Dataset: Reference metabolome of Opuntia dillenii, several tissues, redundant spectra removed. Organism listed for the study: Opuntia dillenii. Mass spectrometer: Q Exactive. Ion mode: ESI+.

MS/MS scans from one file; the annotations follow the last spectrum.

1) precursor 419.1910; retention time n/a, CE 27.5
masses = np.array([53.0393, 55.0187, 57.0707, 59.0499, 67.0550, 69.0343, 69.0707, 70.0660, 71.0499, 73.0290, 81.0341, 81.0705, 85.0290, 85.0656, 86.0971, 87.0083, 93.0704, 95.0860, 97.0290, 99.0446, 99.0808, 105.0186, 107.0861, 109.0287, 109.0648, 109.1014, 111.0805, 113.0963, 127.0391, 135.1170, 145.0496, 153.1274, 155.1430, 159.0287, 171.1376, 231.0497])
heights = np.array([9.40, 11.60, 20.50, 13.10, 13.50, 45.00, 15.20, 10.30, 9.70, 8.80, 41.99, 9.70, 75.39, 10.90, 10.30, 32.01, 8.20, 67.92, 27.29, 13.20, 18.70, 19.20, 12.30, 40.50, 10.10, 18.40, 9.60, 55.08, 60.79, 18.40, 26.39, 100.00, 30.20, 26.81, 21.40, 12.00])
annotation = ["C4H5+", "C3H3O+", "C4H9+", "C3H7O+", "C5H7+", "C4H5O+", "C5H9+", "", "C4H7O+", "C3H5O2+", "C5H5O+", "C6H9+", "C4H5O2+", "C5H9O+", "", "C3H3O3+", "C7H9+", "C7H11+", "C5H5O2+", "C5H7O2+", "C6H11O+", "C3H5O4+", "C8H11+", "C6H5O2+", "C7H9O+", "C8H13+", "C7H11O+", "C7H13O+", "C6H7O3+", "C10H15+", "C6H9O4+", "C10H17O+", "C10H19O+", "C6H7O5+", "C10H19O2+", "C9H11O7+ (C10H20O3 lost)"]
2) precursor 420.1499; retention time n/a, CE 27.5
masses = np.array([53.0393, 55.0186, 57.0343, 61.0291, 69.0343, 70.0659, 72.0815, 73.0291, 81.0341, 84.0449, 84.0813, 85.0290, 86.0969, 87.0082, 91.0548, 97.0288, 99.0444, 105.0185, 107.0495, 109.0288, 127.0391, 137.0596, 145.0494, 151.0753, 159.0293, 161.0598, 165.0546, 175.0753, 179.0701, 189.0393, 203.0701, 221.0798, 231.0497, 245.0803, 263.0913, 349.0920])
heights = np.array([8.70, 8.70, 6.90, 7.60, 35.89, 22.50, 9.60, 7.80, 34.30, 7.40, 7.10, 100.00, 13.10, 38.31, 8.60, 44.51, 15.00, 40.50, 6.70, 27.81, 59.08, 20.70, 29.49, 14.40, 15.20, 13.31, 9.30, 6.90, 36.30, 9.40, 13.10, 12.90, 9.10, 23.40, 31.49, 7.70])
annotation = ["C4H5+", "C3H3O+", "C3H5O+", "C2H5O2+", "C4H5O+", "", "", "C3H5O2+", "C5H5O+", "", "", "C4H5O2+", "", "C3H3O3+", "C7H7+", "C5H5O2+", "C5H7O2+", "C3H5O4+", "C7H7O+", "C6H5O2+", "C6H7O3+", "C8H9O2+", "C6H9O4+", "C9H11O2+", "C6H7O5+", "C10H9O2+", "C9H9O3+", "C11H11O2+", "C10H11O3+", "C7H9O6+", "C12H11O3+", "", "C9H11O7+ (C8H15NO4 lost)", "C14H13O4+ (C3H13NO7 lost)", "C14H15O5+ (C3H11NO6 lost)", "C17H17O8+ (H9NO3 lost)"]
3) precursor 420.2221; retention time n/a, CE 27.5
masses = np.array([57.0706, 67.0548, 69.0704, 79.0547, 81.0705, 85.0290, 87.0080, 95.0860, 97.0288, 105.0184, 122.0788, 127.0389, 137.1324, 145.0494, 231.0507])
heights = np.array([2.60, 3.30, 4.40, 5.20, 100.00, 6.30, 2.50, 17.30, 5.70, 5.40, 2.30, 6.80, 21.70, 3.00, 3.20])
annotation = ["", "", "C5H9+", "C6H7+", "C6H9+", "C4H5O2+", "", "C7H11+", "C5H5O2+", "C3H5O4+", "", "C6H7O3+", "C10H17+", "", ""]
4) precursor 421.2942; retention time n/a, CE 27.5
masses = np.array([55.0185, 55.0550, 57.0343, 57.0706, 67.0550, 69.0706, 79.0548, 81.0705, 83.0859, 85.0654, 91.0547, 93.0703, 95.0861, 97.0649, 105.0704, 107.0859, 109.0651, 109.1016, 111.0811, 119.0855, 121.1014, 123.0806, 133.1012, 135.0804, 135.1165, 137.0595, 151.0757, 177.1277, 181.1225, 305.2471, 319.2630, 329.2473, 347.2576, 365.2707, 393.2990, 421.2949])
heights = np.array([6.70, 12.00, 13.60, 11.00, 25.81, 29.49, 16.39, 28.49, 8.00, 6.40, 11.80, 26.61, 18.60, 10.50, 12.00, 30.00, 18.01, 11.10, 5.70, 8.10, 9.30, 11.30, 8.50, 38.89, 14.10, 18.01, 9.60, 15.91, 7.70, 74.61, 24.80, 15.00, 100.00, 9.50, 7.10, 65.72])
annotation = ["C3H3O+", "C4H7+", "C3H5O+", "C4H9+", "C5H7+", "C5H9+", "C6H7+", "C6H9+", "C6H11+", "C5H9O+", "C7H7+", "C7H9+", "C7H11+", "C6H9O+", "C8H9+", "C8H11+", "C7H9O+", "C8H13+", "C7H11O+", "C9H11+", "C9H13+", "C8H11O+", "C10H13+", "C9H11O+", "C10H15+", "C8H9O2+", "C9H11O2+", "C12H17O+", "C11H17O2+", "C20H33O2+ (C5H8O3 lost)", "C21H35O2+ (C4H6O3 lost)", "C22H33O2+ (C3H8O3 lost)", "C22H35O3+ (C3H6O2 lost)", "", "", "C25H41O5+ (precursor)"]
5) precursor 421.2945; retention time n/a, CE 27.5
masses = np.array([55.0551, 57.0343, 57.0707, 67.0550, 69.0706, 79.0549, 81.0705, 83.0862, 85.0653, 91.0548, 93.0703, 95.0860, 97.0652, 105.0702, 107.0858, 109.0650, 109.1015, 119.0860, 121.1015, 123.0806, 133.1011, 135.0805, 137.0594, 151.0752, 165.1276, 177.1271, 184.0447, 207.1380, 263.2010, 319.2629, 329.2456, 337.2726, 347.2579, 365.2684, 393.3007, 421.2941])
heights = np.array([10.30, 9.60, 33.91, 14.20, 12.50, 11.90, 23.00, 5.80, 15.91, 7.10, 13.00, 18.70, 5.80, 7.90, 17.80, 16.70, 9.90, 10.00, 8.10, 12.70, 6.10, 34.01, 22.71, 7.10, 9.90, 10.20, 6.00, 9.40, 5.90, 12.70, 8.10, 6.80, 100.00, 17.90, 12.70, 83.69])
annotation = ["C4H7+", "C3H5O+", "C4H9+", "C5H7+", "C5H9+", "C6H7+", "C6H9+", "C6H11+", "C5H9O+", "C7H7+", "C7H9+", "C7H11+", "C6H9O+", "C8H9+", "C8H11+", "C7H9O+", "C8H13+", "C9H11+", "C9H13+", "C8H11O+", "C10H13+", "C9H11O+", "C8H9O2+", "C9H11O2+", "C11H17O+", "C12H17O+", "", "C13H19O2+", "C17H27O2+ (C8H14O3 lost)", "C21H35O2+ (C4H6O3 lost)", "", "", "C22H35O3+ (C3H6O2 lost)", "C22H37O4+ (C3H4O lost)", "C24H41O4+ (CO lost)", "C25H41O5+ (precursor)"]
6) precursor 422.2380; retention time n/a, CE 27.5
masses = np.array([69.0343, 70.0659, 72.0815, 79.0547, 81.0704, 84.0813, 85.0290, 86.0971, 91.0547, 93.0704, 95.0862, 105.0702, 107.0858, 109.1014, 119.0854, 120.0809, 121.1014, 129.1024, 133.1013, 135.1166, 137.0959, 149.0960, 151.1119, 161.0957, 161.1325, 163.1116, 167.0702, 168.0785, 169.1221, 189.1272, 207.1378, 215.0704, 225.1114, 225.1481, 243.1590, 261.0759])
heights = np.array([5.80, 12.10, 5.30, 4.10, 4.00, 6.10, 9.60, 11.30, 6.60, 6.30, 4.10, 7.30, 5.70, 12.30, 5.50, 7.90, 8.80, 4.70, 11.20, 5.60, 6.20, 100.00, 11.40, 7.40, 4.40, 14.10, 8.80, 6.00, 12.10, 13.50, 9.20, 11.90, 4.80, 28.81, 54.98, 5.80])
annotation = ["C4H5O+", "", "", "C6H7+", "C6H9+", "", "C4H5O2+", "", "C7H7+", "C7H9+", "C7H11+", "C8H9+", "C8H11+", "C8H13+", "C9H11+", "", "C9H13+", "", "C10H13+", "C10H15+", "C9H13O+", "C10H13O+", "C10H15O+", "C11H13O+", "C12H17+", "C11H15O+", "C9H11O3+", "", "C10H17O2+", "C13H17O+", "C13H19O2+", "C13H11O3+", "", "C13H21O3+ (C6H15NO6 lost)", "C13H23O4+ (C6H13NO5 lost)", ""]
7) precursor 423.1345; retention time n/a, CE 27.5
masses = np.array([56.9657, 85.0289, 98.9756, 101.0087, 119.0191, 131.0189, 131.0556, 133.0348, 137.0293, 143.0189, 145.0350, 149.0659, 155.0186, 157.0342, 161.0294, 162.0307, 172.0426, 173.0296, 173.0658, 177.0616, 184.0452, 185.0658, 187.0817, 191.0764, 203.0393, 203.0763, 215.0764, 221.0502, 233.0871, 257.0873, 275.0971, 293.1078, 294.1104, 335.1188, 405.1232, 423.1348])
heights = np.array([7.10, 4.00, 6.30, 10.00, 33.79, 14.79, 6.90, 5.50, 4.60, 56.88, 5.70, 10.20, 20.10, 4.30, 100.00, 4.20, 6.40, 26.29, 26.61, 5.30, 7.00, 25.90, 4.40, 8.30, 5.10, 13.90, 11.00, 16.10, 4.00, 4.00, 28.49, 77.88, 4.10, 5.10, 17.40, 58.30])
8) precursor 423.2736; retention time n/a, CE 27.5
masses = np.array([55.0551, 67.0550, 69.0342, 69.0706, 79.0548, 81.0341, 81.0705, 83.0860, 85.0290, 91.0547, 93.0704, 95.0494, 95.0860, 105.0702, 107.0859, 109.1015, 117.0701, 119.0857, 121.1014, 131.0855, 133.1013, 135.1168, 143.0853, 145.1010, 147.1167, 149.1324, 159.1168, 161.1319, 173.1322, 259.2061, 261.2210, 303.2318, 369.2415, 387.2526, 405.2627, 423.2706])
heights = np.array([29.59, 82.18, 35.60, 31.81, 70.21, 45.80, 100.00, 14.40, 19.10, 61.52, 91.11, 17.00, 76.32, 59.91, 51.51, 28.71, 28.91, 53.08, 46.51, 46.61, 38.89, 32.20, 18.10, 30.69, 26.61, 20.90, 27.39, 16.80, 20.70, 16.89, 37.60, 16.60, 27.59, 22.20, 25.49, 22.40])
annotation = ["C4H7+", "C5H7+", "C4H5O+", "C5H9+", "C6H7+", "C5H5O+", "C6H9+", "C6H11+", "C4H5O2+", "C7H7+", "C7H9+", "C6H7O+", "C7H11+", "C8H9+", "C8H11+", "C8H13+", "C9H9+", "C9H11+", "C9H13+", "C10H11+", "C10H13+", "C10H15+", "C11H11+", "C11H13+", "C11H15+", "C11H17+", "C12H15+", "C12H17+", "C13H17+", "C18H27O+ (C6H12O5 lost)", "C18H29O+ (C6H10O5 lost)", "C20H31O2+ (C4H8O4 lost)", "", "C24H35O4+ (2 H2O lost)", "", "C24H39O6+ (precursor)"]
9) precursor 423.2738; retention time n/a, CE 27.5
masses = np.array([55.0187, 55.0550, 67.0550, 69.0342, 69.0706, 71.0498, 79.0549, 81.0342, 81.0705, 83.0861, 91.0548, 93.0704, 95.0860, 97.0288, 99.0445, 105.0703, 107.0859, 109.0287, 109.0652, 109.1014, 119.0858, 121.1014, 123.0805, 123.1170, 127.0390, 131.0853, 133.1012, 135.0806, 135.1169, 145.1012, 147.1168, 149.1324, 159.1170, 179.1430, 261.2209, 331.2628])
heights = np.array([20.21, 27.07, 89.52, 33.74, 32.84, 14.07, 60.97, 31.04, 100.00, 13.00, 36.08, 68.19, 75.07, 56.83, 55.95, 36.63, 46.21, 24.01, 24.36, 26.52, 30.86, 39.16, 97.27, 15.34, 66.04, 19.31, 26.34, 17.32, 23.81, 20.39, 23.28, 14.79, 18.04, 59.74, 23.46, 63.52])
annotation = ["C3H3O+", "C4H7+", "C5H7+", "C4H5O+", "C5H9+", "C4H7O+", "C6H7+", "C5H5O+", "C6H9+", "C6H11+", "C7H7+", "C7H9+", "C7H11+", "C5H5O2+", "C5H7O2+", "C8H9+", "C8H11+", "C6H5O2+", "C7H9O+", "C8H13+", "C9H11+", "C9H13+", "C8H11O+", "C9H15+", "C6H7O3+", "C10H11+", "C10H13+", "C9H11O+", "C10H15+", "C11H13+", "C11H15+", "C11H17+", "C12H15+", "C12H19O+", "C18H29O+ (C6H10O5 lost)", "C22H35O2+ (C2H4O4 lost)"]
10) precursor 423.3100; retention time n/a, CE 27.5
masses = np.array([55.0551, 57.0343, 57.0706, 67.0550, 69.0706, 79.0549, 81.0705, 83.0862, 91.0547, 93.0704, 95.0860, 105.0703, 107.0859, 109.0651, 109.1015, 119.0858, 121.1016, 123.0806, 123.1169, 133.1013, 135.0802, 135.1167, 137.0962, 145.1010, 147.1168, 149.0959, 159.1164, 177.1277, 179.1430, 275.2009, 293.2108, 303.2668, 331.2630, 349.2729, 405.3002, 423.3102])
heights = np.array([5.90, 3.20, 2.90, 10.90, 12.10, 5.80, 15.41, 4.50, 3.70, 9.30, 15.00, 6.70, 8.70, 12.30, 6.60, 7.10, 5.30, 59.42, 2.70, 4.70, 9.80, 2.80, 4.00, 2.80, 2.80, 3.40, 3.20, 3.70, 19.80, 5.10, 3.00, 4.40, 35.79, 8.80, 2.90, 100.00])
annotation = ["C4H7+", "C3H5O+", "C4H9+", "C5H7+", "C5H9+", "C6H7+", "C6H9+", "C6H11+", "C7H7+", "C7H9+", "C7H11+", "C8H9+", "C8H11+", "C7H9O+", "C8H13+", "C9H11+", "C9H13+", "C8H11O+", "C9H15+", "C10H13+", "C9H11O+", "C10H15+", "C9H13O+", "C11H13+", "C11H15+", "C10H13O+", "C12H15+", "C12H17O+", "C12H19O+", "C18H27O2+ (C7H16O3 lost)", "C18H29O3+ (C7H14O2 lost)", "", "C22H35O2+ (C3H8O3 lost)", "", "C25H41O4+ (H2O lost)", "C25H43O5+ (precursor)"]
11) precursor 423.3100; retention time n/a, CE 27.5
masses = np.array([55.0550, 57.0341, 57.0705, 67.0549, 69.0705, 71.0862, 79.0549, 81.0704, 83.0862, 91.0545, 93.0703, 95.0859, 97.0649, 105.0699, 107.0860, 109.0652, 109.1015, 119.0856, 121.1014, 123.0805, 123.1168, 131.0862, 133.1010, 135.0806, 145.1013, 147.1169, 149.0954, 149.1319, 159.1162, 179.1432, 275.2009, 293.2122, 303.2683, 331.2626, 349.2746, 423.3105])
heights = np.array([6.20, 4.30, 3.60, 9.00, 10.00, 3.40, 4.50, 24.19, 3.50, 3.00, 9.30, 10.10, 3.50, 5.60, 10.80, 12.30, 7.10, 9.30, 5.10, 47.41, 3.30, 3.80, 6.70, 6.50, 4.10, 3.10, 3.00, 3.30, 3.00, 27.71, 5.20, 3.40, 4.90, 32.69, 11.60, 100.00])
annotation = ["C4H7+", "C3H5O+", "C4H9+", "C5H7+", "C5H9+", "C5H11+", "C6H7+", "C6H9+", "C6H11+", "C7H7+", "C7H9+", "C7H11+", "C6H9O+", "C8H9+", "C8H11+", "C7H9O+", "C8H13+", "C9H11+", "C9H13+", "C8H11O+", "C9H15+", "C10H11+", "C10H13+", "C9H11O+", "C11H13+", "C11H15+", "C10H13O+", "C11H17+", "C12H15+", "C12H19O+", "C18H27O2+ (C7H16O3 lost)", "C18H29O3+ (C7H14O2 lost)", "C21H35O+ (C4H8O4 lost)", "C22H35O2+ (C3H8O3 lost)", "C22H37O3+ (C3H6O2 lost)", "C25H43O5+ (precursor)"]
12) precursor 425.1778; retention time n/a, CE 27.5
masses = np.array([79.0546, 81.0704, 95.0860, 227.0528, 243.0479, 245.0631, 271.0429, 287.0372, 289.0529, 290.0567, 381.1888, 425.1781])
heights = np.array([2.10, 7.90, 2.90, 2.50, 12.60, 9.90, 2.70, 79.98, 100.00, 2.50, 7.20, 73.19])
annotation = ["", "C6H9+", "", "", "C8H12NaO7+ (C11H18O2 lost)", "C8H14NaO7+ (C11H16O2 lost)", "", "C9H12NaO9+ (C10H18 lost)", "C9H14NaO9+ (C10H16 lost)", "", "C18H30NaO7+ (CO2 lost)", "C19H30NaO9+ (precursor)"]
13) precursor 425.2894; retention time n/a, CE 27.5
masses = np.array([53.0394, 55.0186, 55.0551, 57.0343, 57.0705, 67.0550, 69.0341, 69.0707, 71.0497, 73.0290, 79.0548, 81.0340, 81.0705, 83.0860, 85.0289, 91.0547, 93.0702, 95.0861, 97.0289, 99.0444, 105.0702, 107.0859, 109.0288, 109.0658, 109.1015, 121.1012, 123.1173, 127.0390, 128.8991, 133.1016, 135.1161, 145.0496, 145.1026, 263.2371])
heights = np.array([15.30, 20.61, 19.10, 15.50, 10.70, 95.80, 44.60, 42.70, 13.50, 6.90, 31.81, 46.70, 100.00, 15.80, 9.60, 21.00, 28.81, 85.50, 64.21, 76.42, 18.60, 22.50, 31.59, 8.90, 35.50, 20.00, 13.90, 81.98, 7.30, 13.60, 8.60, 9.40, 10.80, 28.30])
annotation = ["C4H5+", "C3H3O+", "C4H7+", "C3H5O+", "C4H9+", "C5H7+", "C4H5O+", "C5H9+", "C4H7O+", "C3H5O2+", "C6H7+", "C5H5O+", "C6H9+", "C6H11+", "C4H5O2+", "C7H7+", "C7H9+", "C7H11+", "C5H5O2+", "C5H7O2+", "C8H9+", "C8H11+", "C6H5O2+", "C7H9O+", "C8H13+", "C9H13+", "C9H15+", "C6H7O3+", "", "C10H13+", "C10H15+", "C6H9O4+", "", "C18H31O+ (C6H10O5 lost)"]
14) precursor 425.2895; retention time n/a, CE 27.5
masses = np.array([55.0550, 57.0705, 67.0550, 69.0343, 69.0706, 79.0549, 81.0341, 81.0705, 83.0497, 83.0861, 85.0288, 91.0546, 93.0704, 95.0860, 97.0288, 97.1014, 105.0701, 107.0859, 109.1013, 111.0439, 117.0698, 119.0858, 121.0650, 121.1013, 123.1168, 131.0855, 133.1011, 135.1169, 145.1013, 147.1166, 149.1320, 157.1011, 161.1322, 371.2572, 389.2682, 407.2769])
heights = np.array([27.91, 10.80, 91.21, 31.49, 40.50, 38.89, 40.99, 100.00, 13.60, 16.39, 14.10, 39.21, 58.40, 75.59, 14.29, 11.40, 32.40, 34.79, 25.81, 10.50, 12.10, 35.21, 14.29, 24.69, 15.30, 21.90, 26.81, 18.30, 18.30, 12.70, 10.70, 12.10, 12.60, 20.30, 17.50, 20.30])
annotation = ["C4H7+", "C4H9+", "C5H7+", "C4H5O+", "C5H9+", "C6H7+", "C5H5O+", "C6H9+", "C5H7O+", "C6H11+", "C4H5O2+", "C7H7+", "C7H9+", "C7H11+", "C5H5O2+", "C7H13+", "C8H9+", "C8H11+", "C8H13+", "C6H7O2+", "C9H9+", "C9H11+", "C8H9O+", "C9H13+", "C9H15+", "C10H11+", "C10H13+", "C10H15+", "C11H13+", "C11H15+", "C11H17+", "C12H13+", "C12H17+", "", "C24H37O4+ (2 H2O lost)", ""]
15) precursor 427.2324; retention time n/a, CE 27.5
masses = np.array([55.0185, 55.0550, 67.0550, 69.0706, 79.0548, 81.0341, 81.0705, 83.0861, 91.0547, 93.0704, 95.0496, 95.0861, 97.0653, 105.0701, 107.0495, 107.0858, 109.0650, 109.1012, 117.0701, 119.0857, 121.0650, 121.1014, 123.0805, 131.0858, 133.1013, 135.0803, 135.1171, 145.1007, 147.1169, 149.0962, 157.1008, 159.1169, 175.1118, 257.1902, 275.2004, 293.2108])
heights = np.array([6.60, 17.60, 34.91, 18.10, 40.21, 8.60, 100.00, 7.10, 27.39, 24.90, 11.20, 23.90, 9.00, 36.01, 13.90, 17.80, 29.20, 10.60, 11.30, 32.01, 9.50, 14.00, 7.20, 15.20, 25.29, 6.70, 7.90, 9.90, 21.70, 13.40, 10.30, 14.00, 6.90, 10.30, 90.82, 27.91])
annotation = ["C3H3O+", "C4H7+", "C5H7+", "C5H9+", "C6H7+", "C5H5O+", "C6H9+", "C6H11+", "C7H7+", "C7H9+", "C6H7O+", "C7H11+", "C6H9O+", "C8H9+", "C7H7O+", "C8H11+", "C7H9O+", "C8H13+", "C9H9+", "C9H11+", "C8H9O+", "C9H13+", "C8H11O+", "C10H11+", "C10H13+", "C9H11O+", "C10H15+", "C11H13+", "C11H15+", "C10H13O+", "C12H13+", "C12H15+", "C12H15O+", "C18H25O+ (C4H10O7 lost)", "C18H27O2+ (C4H8O6 lost)", "C18H29O3+ (C4H6O5 lost)"]
16) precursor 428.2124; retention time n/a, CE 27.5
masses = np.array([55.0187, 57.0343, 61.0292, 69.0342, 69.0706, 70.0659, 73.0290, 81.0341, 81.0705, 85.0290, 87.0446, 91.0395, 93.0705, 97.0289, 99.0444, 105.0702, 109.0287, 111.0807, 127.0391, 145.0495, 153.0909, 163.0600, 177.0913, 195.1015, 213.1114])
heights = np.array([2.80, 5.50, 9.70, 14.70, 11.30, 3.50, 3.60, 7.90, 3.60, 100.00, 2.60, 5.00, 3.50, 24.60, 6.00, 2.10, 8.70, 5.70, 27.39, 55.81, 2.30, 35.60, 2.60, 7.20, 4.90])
annotation = ["", "C3H5O+", "C2H5O2+", "C4H5O+", "C5H9+", "", "", "C5H5O+", "", "C4H5O2+", "", "C3H7O3+", "", "C5H5O2+", "C5H7O2+", "", "C6H5O2+", "C7H11O+", "C6H7O3+", "C6H9O4+", "", "C6H11O5+", "", "C11H15O3+", ""]
17) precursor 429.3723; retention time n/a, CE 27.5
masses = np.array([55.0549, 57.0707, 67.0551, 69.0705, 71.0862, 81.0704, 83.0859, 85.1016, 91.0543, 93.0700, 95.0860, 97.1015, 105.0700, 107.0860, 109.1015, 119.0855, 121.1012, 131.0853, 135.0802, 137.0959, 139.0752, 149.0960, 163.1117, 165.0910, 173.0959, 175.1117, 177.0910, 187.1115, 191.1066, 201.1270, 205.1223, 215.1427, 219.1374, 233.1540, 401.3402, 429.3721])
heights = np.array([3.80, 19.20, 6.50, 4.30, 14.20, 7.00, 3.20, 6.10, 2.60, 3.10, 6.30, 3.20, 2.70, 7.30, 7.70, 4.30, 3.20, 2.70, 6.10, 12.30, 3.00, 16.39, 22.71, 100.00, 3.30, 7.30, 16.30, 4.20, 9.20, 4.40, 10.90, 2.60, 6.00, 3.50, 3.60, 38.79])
annotation = ["", "C4H9+", "C5H7+", "C5H9+", "C5H11+", "C6H9+", "", "C6H13+", "", "", "C7H11+", "", "", "C8H11+", "C8H13+", "C9H11+", "", "", "C9H11O+", "C9H13O+", "", "C10H13O+", "C11H15O+", "C10H13O2+", "", "C12H15O+", "C11H13O2+", "C13H15O+", "C12H15O2+", "C14H17O+", "C13H17O2+", "", "C14H19O2+", "", "", "C29H49O2+ (precursor)"]
18) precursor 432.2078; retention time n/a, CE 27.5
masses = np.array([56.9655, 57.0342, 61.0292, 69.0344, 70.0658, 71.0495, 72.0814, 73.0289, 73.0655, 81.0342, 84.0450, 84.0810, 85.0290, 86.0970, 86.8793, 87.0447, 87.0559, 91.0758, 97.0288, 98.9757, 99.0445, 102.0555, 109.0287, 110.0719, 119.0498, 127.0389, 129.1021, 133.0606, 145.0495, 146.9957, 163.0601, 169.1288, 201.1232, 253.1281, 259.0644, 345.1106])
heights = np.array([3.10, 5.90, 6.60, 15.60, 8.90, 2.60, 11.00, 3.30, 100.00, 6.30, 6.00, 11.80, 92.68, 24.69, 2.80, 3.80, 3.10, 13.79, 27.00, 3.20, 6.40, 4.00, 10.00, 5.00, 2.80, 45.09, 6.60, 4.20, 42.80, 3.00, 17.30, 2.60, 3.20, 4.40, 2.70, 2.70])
annotation = ["", "C3H5O+", "C2H5O2+", "C4H5O+", "", "", "", "", "C4H9O+", "C5H5O+", "", "", "C4H5O2+", "", "", "", "", "C4H11O2+", "C5H5O2+", "", "C5H7O2+", "", "C6H5O2+", "", "", "C6H7O3+", "", "", "C6H9O4+", "", "C6H11O5+", "", "", "C10H21O7+ (C6H13NO5 lost)", "", ""]

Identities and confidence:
1 (419.1910): C19H31O10+ fits the precursor and fragments; [M+H]+ of C19H30O10. Structure not assigned.
2 (420.1499): The ion is C17H26NO11+.
3 (420.2221): Likely formula C19H30O9 ([M+NH4]+, ion C19H34NO9+).
Ranked candidates for C19H30O9 [M+NH4]+: C=CC(C)(CCC=C(C)C)OC1OC(COC(=O)CC(=O)O)C(O)C(O)C1O (44%); CC(C)=CCCC(C)=CCOC1OC(COC(=O)CC(=O)O)C(O)C(O)C1O (33%); not listed (23%)
4 (421.2942): The ion is C25H41O5+. Confidence 0.98.
5 (421.2945): The ion is C25H41O5+.
6 (422.2380): Likely formula C19H32O9 ([M+NH4]+, ion C19H36NO9+). Confidence 0.98.
7 (423.1345): No annotation.
8 (423.2736): The ion is C24H39O6+.
9 (423.2738): The ion is C24H39O6+. Confidence 0.98.
10 (423.3100): Likely formula C25H42O5 ([M+H]+, ion C25H43O5+).
Ranked candidates for C25H42O5 [M+H]+: CCCCCc1oc(C=CCCCCCCCCC(=O)OCC(O)CO)c(C)c1C (in silico) (16%); not listed (84%)
11 (423.3100): Likely formula C25H42O5 ([M+H]+, ion C25H43O5+).
Ranked candidates for C25H42O5 [M+H]+: CCCCCc1oc(C=CCCCCCCCCC(=O)OCC(O)CO)c(C)c1C (in silico) (16%); not listed (84%)
12 (425.1778): Likely formula C19H30O9 ([M+Na]+, ion C19H30NaO9+).
Ranked candidates for C19H30O9 [M+Na]+: C=CC(C)(CCC=C(C)C)OC1OC(COC(=O)CC(=O)O)C(O)C(O)C1O (49%); CC(C)=CCCC(C)=CCOC1OC(COC(=O)CC(=O)O)C(O)C(O)C1O (18%); not listed (33%)
13 (425.2894): The ion is C24H41O6+.
14 (425.2895): The ion is C24H41O6+. Confidence 1.00.
15 (427.2324): The ion is C22H35O8+. Confidence 0.91.
16 (428.2124): Likely formula C17H30O11 ([M+NH4]+, ion C17H34NO11+). Class: Fatty Acyls. Confidence 0.97.
Ranked candidates for C17H30O11 [M+NH4]+: CC(C)=CCOC1OC(COC2OC(CO)C(O)C(O)C2O)C(O)C(O)C1O (35%); Lentztrehalose B, CC(C)=CCOC1C(CO)OC(OC2OC(CO)C(O)C(O)C2O)C(O)C1O (3%); not listed (62%)
17 (429.3723): The ion is C29H49O2+. Class: Prenol lipids.
18 (432.2078): The ion is C16H34NO12+.
